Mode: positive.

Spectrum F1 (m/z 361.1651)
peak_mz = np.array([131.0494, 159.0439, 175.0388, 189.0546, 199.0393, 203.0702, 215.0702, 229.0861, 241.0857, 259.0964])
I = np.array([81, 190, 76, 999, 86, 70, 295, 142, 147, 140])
annotation = ["C9H7O+", "C10H7O2+", "C10H7O3+", "C11H9O3+", "C12H7O3+", "C12H11O3+", "C13H11O3+", "C14H13O3+", "C15H13O3+", "C15H15O4+"]
Result: Likely formula C20H24O6 ([M+H]+, ion C20H25O6+). Likely class: Coumarins and derivatives. Elutes at 469 s.

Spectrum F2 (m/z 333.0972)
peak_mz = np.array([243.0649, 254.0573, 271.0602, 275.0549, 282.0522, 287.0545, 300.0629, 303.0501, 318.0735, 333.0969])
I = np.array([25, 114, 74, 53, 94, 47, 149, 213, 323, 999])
annotation = ["C14H11O4+ loss of C3H6O3", "C15H10O4+•", "C15H11O5+ loss of C2H6O2", "C14H11O6+ loss of C3H6O", "C16H10O5+•", "C15H11O6+ loss of C2H6O", "C16H12O6+•", "C15H11O7+ loss of C2H6", "C16H14O7+•", "precursor"]
Result: Likely formula C17H16O7 ([M+H]+, ion C17H17O7+). Likely class: Benzopyrans. Elutes at 474 s.
Candidates for C17H16O7 [M+H]+, with the chance of each: 0.18 COc1cc2c(=O)c3c(OC)c(OC)c(OC)cc3oc2cc1O | 0.82 not listed

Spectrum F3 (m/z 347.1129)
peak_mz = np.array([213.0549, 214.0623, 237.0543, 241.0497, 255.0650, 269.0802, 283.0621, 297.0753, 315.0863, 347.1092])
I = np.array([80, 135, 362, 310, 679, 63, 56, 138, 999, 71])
annotation = ["C13H9O3+", "C13H10O3+•", "C15H9O3+", "C14H9O4+", "C15H11O4+ loss of C3H8O3", "C16H13O4+ loss of C2H6O3", "", "C17H13O5+ loss of CH6O2", "C17H15O6+ loss of CH4O", "precursor"]
Result: Likely formula C18H18O7 ([M+H]+, ion C18H19O7+). Elutes at 475 s.
Candidates for C18H18O7 [M+H]+, with the chance of each: 0.14 COC(=O)CC1OC(C)C2=C(C(=O)c3cccc(O)c3C2=O)C1OC (in silico) | 0.86 not listed

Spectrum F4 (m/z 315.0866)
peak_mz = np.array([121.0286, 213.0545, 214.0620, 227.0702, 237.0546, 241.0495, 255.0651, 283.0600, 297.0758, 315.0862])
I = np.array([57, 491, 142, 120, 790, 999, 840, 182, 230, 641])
annotation = ["C7H5O2+", "C13H9O3+", "C13H10O3+•", "C14H11O3+ loss of C3H4O3", "C15H9O3+ loss of C2H6O3", "C14H9O4+ loss of C3H6O2", "C15H11O4+ loss of C2H4O2", "C16H11O5+ loss of CH4O", "C17H13O5+ loss of H2O", "precursor"]
Result: The ion is C17H15O6+. May be an in-source fragment of F3. Elutes at 476 s.

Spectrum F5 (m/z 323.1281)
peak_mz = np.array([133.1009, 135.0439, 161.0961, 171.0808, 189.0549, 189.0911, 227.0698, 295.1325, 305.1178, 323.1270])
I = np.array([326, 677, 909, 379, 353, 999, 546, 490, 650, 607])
annotation = ["C10H13+", "C8H7O2+", "C11H13O+", "C12H11O+", "C11H9O3+", "C12H13O2+", "C14H11O3+ loss of C6H8O", "C19H19O3+ loss of CO", "C20H17O3+ loss of H2O", "precursor"]
Result: The ion is C20H19O4+. Elutes at 477 s.

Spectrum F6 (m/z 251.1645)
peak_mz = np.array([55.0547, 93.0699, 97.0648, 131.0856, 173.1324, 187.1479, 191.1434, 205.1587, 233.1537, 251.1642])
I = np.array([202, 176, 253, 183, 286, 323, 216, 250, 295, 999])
annotation = ["C4H7+", "C7H9+", "C6H9O+", "C10H11+", "C13H17+ loss of C2H6O3", "C14H19+ loss of CH2O2 + H2O", "C13H19O+ loss of C2H4O2", "C14H21O+ loss of CH2O2", "C15H21O2+ loss of H2O", "precursor"]
Result: Likely formula C15H22O3 ([M+H]+, ion C15H23O3+). Elutes at 478 s.

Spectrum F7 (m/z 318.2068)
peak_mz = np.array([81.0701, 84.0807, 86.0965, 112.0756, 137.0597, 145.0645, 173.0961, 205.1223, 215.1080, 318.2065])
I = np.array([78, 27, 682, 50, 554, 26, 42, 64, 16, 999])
annotation = ["C6H9+", "C5H10N+", "C5H12N+", "C6H10NO+", "C8H9O2+", "C10H9O+", "C12H13O+", "C13H17O2+", "", "precursor"]
Result: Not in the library, but it fragments like piperettine (O=C(CCCCC=Cc1ccc2c(c1)OCO2)N1CCCCC1) offset by +2.0157 = +H2. Likely C19H27NO3, observed as [M+H]+. Likely change: two more hydrogens (a reduced form). The scaffold is a hypothesis. Elutes at 479 s.

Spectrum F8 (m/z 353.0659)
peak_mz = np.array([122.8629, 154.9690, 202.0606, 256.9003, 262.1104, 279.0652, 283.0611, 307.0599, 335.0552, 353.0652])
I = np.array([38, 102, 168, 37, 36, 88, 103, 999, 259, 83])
annotation = ["", "", "", "", "", "C17H11O4+ loss of C2H2O3", "C16H11O5+ loss of C3H2O2", "C18H11O5+ loss of CH2O2", "C19H11O6+ loss of H2O", "precursor"]
Result: The ion is C19H13O7+. Elutes at 480 s.

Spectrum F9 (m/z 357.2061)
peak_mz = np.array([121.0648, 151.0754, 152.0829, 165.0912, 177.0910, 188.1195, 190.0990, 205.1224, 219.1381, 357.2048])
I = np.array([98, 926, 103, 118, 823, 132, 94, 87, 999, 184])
annotation = ["C8H9O+", "C9H11O2+", "C9H12O2+•", "C10H13O2+", "C11H13O2+", "C13H16O+•", "", "C13H17O2+", "C14H19O2+", "precursor"]
Result: The ion is C22H29O4+. Elutes at 481 s.

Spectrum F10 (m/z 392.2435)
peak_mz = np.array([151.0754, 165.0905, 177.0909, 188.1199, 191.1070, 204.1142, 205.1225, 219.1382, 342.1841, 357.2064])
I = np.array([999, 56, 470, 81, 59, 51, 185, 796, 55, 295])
annotation = ["C9H11O2+", "C10H13O2+", "C11H13O2+", "", "C12H15O2+", "", "C13H17O2+", "C14H19O2+", "", "C22H29O4+ loss of H2O + NH3"]
Result: Likely formula C22H30O5 ([M+NH4]+, ion C22H34NO5+). Elutes at 483 s.

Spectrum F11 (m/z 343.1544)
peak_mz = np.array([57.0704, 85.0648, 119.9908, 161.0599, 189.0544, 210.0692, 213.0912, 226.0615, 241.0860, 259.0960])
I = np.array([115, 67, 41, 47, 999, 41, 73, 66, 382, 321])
annotation = ["C4H9+", "C5H9O+", "", "C10H9O2+", "C11H9O3+", "", "C14H13O2+", "", "C15H13O3+", "C15H15O4+ loss of C5H8O"]
Result: The ion is C20H23O5+. Likely class: Coumarins and derivatives. Elutes at 488 s.

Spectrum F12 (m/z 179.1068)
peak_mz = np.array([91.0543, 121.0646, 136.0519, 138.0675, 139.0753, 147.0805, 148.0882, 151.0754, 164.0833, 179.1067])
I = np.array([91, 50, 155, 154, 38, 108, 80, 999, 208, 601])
annotation = ["C7H7+ loss of C4H8O2", "C8H9O+ loss of C3H6O", "C8H8O2+•", "C8H10O2+•", "C8H11O2+ loss of C3H4", "C10H11O+ loss of CH4O", "", "C9H11O2+ loss of C2H4", "C10H12O2+•", "precursor"]
Result: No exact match. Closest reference: 1-(3,4-dimethoxyphenyl)-2-methylpropan-2-ol, COc1ccc(CC(C)(C)O)cc1OC ([M+H-H2O]+ 193.1223), shifted by -14.0157 (-CH2). Ion formula C11H15O2+. The scaffold is a hypothesis. Elutes at 488 s.

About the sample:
MS platform: Q Exactive
Preparation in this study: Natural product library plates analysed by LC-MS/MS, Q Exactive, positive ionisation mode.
Method: Q Exactive, positive mode
Material: natural product library plate
Project: NIH NPAC ACONN Natural Products - Q-Exactive - Positive
Keywords: Natural Products
